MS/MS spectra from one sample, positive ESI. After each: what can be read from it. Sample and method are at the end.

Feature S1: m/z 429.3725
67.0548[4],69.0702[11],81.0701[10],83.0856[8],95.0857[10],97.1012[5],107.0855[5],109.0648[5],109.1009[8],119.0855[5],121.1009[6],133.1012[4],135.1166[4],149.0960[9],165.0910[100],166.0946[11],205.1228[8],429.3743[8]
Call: Ion C29H49O2+, likely [M+H]+ of C29H48O2; structure open. Class: Prenol lipids. RT = 6.0 min.
Chance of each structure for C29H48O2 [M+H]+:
  Cc1c(C)c2c(c(C)c1O)CCC(C)(C=CCC(C)CCCC(C)CCCC(C)C)O2 0.29
  CCCCCCCCCCCCCC=CCC1(C)CCc2c(C)c(O)c(C)c(C)c2O1 0.03
  C=C(C)C(CCC(C)CCCC(C)C)CCC1(C)CCc2c(C)c(O)c(C)c(C)c2O1 0.03
  other 0.65
Assigned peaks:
  67.0548 = C5H7+
  69.0702 = C5H9+
  81.0701 = C6H9+
  83.0856 = C6H11+
  95.0857 = C7H11+
  97.1012 = C7H13+
  107.0855 = C8H11+
  109.0648 = C7H9O+
  109.1009 = C8H13+
  119.0855 = C9H11+
  133.1012 = C10H13+
  135.1166 = C10H15+
  149.0960 = C10H13O+
  165.0910 = C10H13O2+
  205.1228 = C13H17O2+
  429.3743 = C29H49O2+ (precursor)

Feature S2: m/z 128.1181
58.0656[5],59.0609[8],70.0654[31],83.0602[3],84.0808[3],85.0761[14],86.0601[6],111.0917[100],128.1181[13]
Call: Ion formula C6H14N3+; adduct and structure open. RT = 6.3 min.
Chance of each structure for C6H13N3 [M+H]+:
  2-(2-methyl-4,5-dihydroimidazol-1-yl)ethanamine, CC1=NCCN1CCN 0.10
  other 0.90
Assigned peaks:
  58.0656 = C3H8N+
  59.0609 = C2H7N2+
  70.0654 = C4H8N+
  85.0761 = C4H9N2+
  111.0917 = C6H11N2+
  128.1181 = C6H14N3+ (precursor)

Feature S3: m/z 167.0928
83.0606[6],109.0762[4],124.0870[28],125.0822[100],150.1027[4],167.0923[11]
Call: Ion C7H11N4O+, likely [M+H]+ of C7H10N4O; structure open. Class: Organonitrogen compounds. RT = 6.4 min.
Chance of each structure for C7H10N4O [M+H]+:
  CC(=O)Nc1nc(C)nc(C)n1 (in silico) 0.06
  CC(=O)Nc1nnc(C)c(C)n1 (in silico) 0.05
  N-[6-(methylamino)pyrimidin-4-yl]acetamide, CNc1cc(NC(C)=O)ncn1 0.04
  other 0.85
Assigned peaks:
  83.0606 = C4H7N2+
  109.0762 = C6H9N2+
  124.0870 = C6H10N3+
  125.0822 = C5H9N4+
  167.0923 = C7H11N4O+ (precursor)

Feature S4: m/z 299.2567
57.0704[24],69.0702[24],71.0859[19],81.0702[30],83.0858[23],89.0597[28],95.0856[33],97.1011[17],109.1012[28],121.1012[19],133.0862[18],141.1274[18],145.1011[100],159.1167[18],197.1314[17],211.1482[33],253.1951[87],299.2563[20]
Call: Ion formula C18H35O3+; adduct and structure open. RT = 6.1 min.
Assigned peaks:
  57.0704 = C4H9+
  69.0702 = C5H9+
  71.0859 = C5H11+
  81.0702 = C6H9+
  83.0858 = C6H11+
  95.0856 = C7H11+
  97.1011 = C7H13+
  109.1012 = C8H13+
  141.1274 = C9H17O+
  145.1011 = C11H13+
  159.1167 = C12H15+
  299.2563 = C18H35O3+ (precursor)

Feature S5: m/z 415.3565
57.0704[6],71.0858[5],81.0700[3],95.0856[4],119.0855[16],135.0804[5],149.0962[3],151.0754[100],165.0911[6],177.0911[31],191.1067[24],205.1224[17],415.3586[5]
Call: Ion formula C28H47O2+; adduct and structure open. RT = 6.3 min.
Chance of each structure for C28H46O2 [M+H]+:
  CC(C)=CCCC(C)CCCC(C)CCCC1(C)CCc2cc(O)c(C)c(C)c2O1 0.15
  CC(C)=CCCC(C)CCCC(C)CCCC1(C)CCc2c(C)c(O)cc(C)c2O1 0.07
  other 0.78
Assigned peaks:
  57.0704 = C4H9+
  71.0858 = C5H11+
  119.0855 = C9H11+
  135.0804 = C9H11O+
  151.0754 = C9H11O2+
  165.0911 = C10H13O2+
  177.0911 = C11H13O2+
  191.1067 = C12H15O2+
  205.1224 = C13H17O2+
  415.3586 = C28H47O2+ (precursor)

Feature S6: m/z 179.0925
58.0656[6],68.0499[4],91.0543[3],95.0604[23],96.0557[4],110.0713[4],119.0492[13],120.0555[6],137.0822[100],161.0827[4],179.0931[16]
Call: Ion formula C8H11N4O+; adduct and structure open. RT = 6.3 min.
Assigned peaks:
  58.0656 = C3H8N+
  95.0604 = C5H7N2+
  110.0713 = C5H8N3+
  137.0822 = C6H9N4+
  179.0931 = C8H11N4O+ (precursor)

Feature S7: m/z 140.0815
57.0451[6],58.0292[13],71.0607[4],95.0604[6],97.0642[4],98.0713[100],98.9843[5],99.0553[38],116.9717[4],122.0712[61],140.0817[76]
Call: Ion formula C6H10N3O+; adduct and structure open. Class: Organonitrogen compounds. RT = 5.9 min.
Assigned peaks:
  57.0451 = C2H5N2+
  58.0292 = C2H4NO+
  95.0604 = C5H7N2+
  98.0713 = C4H8N3+
  99.0553 = C4H7N2O+
  122.0712 = C6H8N3+
  140.0817 = C6H10N3O+ (precursor)

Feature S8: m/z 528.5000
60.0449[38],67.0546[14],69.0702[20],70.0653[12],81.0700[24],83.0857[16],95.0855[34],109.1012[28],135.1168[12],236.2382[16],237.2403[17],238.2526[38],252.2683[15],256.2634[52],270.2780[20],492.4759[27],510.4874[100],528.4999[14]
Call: Ion C32H66NO4+, likely [M+H]+ of C32H65NO4; structure open. RT = 6.6 min.
Assigned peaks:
  60.0449 = C2H6NO+
  67.0546 = C5H7+
  69.0702 = C5H9+
  70.0653 = C4H8N+
  81.0700 = C6H9+
  83.0857 = C6H11+
  95.0855 = C7H11+
  109.1012 = C8H13+
  135.1168 = C10H15+
  236.2382 = C16H30N+
  238.2526 = C16H32N+
  252.2683 = C17H34N+
  256.2634 = C16H34NO+
  270.2780 = C17H36NO+
  492.4759 = C32H62NO2+
  510.4874 = C32H64NO3+
  528.4999 = C32H66NO4+ (precursor)

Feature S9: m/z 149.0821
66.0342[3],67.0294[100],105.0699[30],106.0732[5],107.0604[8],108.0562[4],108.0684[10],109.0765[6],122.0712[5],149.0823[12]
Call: Ion formula C7H9N4+; adduct and structure open. RT = 6.3 min.
Chance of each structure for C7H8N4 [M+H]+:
  (2,6-dimethylpyrimidin-4-yl)cyanamide, Cc1cc(NC#N)nc(C)n1 0.44
  (4,6-Dimethylpyrimidin-2-yl)cyanamide, Cc1cc(C)nc(NC#N)n1 0.12
  5,7-dimethyl-[1,2,4]triazolo[1,5-a]pyrimidine, Cc1cc(C)n2ncnc2n1 0.09
  other 0.35
Assigned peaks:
  67.0294 = C3H3N2+
  107.0604 = C6H7N2+
  108.0684 = C6H8N2+•
  109.0765 = C6H9N2+
  122.0712 = C6H8N3+
  149.0823 = C7H9N4+ (precursor)

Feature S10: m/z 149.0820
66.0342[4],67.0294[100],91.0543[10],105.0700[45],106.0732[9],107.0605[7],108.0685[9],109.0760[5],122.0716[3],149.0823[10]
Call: Ion formula C7H9N4+; adduct and structure open. RT = 6.7 min.
Chance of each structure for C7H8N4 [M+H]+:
  (2,6-dimethylpyrimidin-4-yl)cyanamide, Cc1cc(NC#N)nc(C)n1 0.44
  (4,6-Dimethylpyrimidin-2-yl)cyanamide, Cc1cc(C)nc(NC#N)n1 0.12
  5,7-dimethyl-[1,2,4]triazolo[1,5-a]pyrimidine, Cc1cc(C)n2ncnc2n1 0.09
  other 0.35
Assigned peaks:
  67.0294 = C3H3N2+
  107.0605 = C6H7N2+
  109.0760 = C6H9N2+
  149.0823 = C7H9N4+ (precursor)

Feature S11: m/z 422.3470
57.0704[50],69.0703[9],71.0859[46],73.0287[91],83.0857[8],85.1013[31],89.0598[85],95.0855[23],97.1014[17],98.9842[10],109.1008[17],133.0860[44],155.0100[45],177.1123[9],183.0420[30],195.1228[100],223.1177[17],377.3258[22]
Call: Ion C22H48NO6+, likely [M+NH4]+ of C22H44O6; structure open. RT = 6.6 min.
Chance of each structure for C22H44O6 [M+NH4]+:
  CCCCCCCCCCCCCOCCOCCOCCOCCOC=O (in silico) 0.20
  other 0.80
Assigned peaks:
  57.0704 = C4H9+
  69.0703 = C5H9+
  71.0859 = C5H11+
  73.0287 = C3H5O2+
  83.0857 = C6H11+
  85.1013 = C6H13+
  95.0855 = C7H11+
  97.1014 = C7H13+
  109.1008 = C8H13+
  195.1228 = C8H19O5+
  223.1177 = C9H19O6+
  377.3258 = C21H45O5+

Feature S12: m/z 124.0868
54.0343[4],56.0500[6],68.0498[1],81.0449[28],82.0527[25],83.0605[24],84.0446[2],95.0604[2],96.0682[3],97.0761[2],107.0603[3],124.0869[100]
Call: Ion formula C6H10N3+; adduct and structure open. RT = 6.6 min.
Assigned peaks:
  54.0343 = C3H4N+
  56.0500 = C3H6N+
  68.0498 = C4H6N+
  81.0449 = C4H5N2+
  83.0605 = C4H7N2+
  95.0604 = C5H7N2+
  97.0761 = C5H9N2+
  107.0603 = C6H7N2+
  124.0869 = C6H10N3+ (precursor)

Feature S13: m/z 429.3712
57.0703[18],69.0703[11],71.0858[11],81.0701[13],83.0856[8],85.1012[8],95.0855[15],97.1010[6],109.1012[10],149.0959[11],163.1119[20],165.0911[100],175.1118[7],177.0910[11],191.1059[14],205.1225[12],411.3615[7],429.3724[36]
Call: Ion formula C29H49O2+; adduct and structure open. Class: Prenol lipids. RT = 6.5 min.
Chance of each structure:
  Cc1c(C)c2c(c(C)c1O)C=CC(C)(CCCC(C)CCCC(C)CCCC(C)C)O2 as [M+H]+ 0.12
  Tocopherylquinone, CC1=C(C)C(=O)C(CCC(C)(O)CCCC(C)CCCC(C)CCCC(C)C)=C(C)C1=O as [M+H-H2O]+ 0.09
  Cc1c(C)c2c(c(C)c1O)CCC(C)(CCCC(C)CCCC(C)CCCC(C)(C)O)O2 as [M+H-H2O]+ 0.04
  13-hydroxy-alpha-tocopherol, Cc1c(C)c2c(c(C)c1O)CCC(C)(CCCC(C)CCCC(C)CCCC(C)CO)O2 as [M+H-H2O]+ 0.03
  other 0.72
Assigned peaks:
  57.0703 = C4H9+
  69.0703 = C5H9+
  71.0858 = C5H11+
  81.0701 = C6H9+
  83.0856 = C6H11+
  85.1012 = C6H13+
  95.0855 = C7H11+
  97.1010 = C7H13+
  109.1012 = C8H13+
  149.0959 = C10H13O+
  163.1119 = C11H15O+
  165.0911 = C10H13O2+
  175.1118 = C12H15O+
  177.0910 = C11H13O2+
  191.1059 = C12H15O2+
  205.1225 = C13H17O2+
  411.3615 = C29H47O+
  429.3724 = C29H49O2+ (precursor)

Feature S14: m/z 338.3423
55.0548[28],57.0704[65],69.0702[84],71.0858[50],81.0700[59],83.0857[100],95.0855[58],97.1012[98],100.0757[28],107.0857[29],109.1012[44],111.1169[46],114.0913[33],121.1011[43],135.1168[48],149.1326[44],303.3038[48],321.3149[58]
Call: [M+H]+ of FA 22:1 amide, C22H43NO; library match, given at the level the spectrum supports. RT = 6.2 min.
Assigned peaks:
  55.0548 = C4H7+
  57.0704 = C4H9+
  69.0702 = C5H9+
  71.0858 = C5H11+
  81.0700 = C6H9+
  83.0857 = C6H11+
  95.0855 = C7H11+
  97.1012 = C7H13+
  100.0757 = C5H10NO+
  107.0857 = C8H11+
  109.1012 = C8H13+
  111.1169 = C8H15+
  114.0913 = C6H12NO+
  135.1168 = C10H15+
  149.1326 = C11H17+
  303.3038 = C22H39+
  321.3149 = C22H41O+

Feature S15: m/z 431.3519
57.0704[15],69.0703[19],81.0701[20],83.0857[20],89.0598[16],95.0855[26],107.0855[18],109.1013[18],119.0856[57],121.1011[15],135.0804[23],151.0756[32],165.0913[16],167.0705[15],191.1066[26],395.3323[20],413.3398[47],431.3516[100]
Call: Tentative composition C28H47O3+. RT = 6.0 min.
Assigned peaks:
  57.0704 = C4H9+
  69.0703 = C5H9+
  81.0701 = C6H9+
  83.0857 = C6H11+
  95.0855 = C7H11+
  107.0855 = C8H11+
  109.1013 = C8H13+
  119.0856 = C9H11+
  135.0804 = C9H11O+
  151.0756 = C9H11O2+
  165.0913 = C10H13O2+
  167.0705 = C9H11O3+
  191.1066 = C12H15O2+
  395.3323 = C28H43O+
  413.3398 = C28H45O2+
  431.3516 = C28H47O3+ (precursor)

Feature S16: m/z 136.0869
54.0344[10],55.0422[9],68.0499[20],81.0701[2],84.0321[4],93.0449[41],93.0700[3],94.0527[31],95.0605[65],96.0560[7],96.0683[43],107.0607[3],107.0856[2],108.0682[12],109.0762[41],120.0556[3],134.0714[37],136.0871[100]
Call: Ion formula C7H10N3+; adduct and structure open. RT = 6.3 min.
Assigned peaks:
  54.0344 = C3H4N+
  68.0499 = C4H6N+
  93.0449 = C5H5N2+
  94.0527 = C5H6N2+•
  95.0605 = C5H7N2+
  107.0607 = C6H7N2+
  108.0682 = C6H8N2+•
  109.0762 = C6H9N2+
  120.0556 = C6H6N3+
  136.0871 = C7H10N3+ (precursor)

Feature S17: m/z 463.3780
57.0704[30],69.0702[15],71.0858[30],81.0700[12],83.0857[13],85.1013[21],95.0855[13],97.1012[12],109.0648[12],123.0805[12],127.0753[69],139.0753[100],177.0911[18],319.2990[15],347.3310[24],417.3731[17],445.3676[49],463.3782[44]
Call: Ion formula C29H51O4+; adduct and structure open. RT = 6.1 min.
Assigned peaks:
  57.0704 = C4H9+
  69.0702 = C5H9+
  71.0858 = C5H11+
  81.0700 = C6H9+
  83.0857 = C6H11+
  85.1013 = C6H13+
  95.0855 = C7H11+
  97.1012 = C7H13+
  109.0648 = C7H9O+
  123.0805 = C8H11O+
  127.0753 = C7H11O2+
  139.0753 = C8H11O2+
  177.0911 = C11H13O2+
  319.2990 = C22H39O+
  347.3310 = C24H43O+
  417.3731 = C28H49O2+
  445.3676 = C29H49O3+
  463.3782 = C29H51O4+ (precursor)

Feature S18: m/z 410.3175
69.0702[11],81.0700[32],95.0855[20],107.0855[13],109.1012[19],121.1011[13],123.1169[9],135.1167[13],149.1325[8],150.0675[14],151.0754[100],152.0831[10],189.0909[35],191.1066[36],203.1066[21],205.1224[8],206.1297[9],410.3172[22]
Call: The ion is best explained as C28H42O2+. RT = 6.0 min.
Assigned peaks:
  69.0702 = C5H9+
  81.0700 = C6H9+
  95.0855 = C7H11+
  107.0855 = C8H11+
  109.1012 = C8H13+
  123.1169 = C9H15+
  135.1167 = C10H15+
  149.1325 = C11H17+
  150.0675 = C9H10O2+•
  151.0754 = C9H11O2+
  189.0909 = C12H13O2+
  191.1066 = C12H15O2+
  203.1066 = C13H15O2+
  205.1224 = C13H17O2+
  410.3172 = C28H42O2+ (precursor)

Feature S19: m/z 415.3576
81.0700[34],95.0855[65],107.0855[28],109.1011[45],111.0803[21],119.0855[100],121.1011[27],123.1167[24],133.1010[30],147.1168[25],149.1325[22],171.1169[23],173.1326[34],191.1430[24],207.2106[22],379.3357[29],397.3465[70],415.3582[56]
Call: Ion C28H47O2+, likely [M+H]+ of C28H46O2; structure open. RT = 6.0 min.
Assigned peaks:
  81.0700 = C6H9+
  95.0855 = C7H11+
  107.0855 = C8H11+
  109.1011 = C8H13+
  111.0803 = C7H11O+
  119.0855 = C9H11+
  123.1167 = C9H15+
  133.1010 = C10H13+
  147.1168 = C11H15+
  149.1325 = C11H17+
  171.1169 = C13H15+
  173.1326 = C13H17+
  191.1430 = C13H19O+
  207.2106 = C15H27+
  379.3357 = C28H43+
  397.3465 = C28H45O+
  415.3582 = C28H47O2+ (precursor)

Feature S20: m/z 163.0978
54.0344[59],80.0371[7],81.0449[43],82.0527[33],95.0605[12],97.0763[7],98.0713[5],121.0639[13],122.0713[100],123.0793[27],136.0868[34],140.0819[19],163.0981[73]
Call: Ion formula C8H11N4+; adduct and structure open. RT = 6.3 min.
Assigned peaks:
  54.0344 = C3H4N+
  81.0449 = C4H5N2+
  95.0605 = C5H7N2+
  97.0763 = C5H9N2+
  98.0713 = C4H8N3+
  121.0639 = C6H7N3+•
  122.0713 = C6H8N3+
  123.0793 = C6H9N3+•
  136.0868 = C7H10N3+
  163.0981 = C8H11N4+ (precursor)

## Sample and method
Organism or sample type: Homo sapiens
Mass spectrometer: Q Exactive
Material: feces
Clinical group: healthy
Extract: ethanol-water (9:1)
Method: C18 positive ESI, Q Exactive
Project: Amerindians UrbanizationGradient
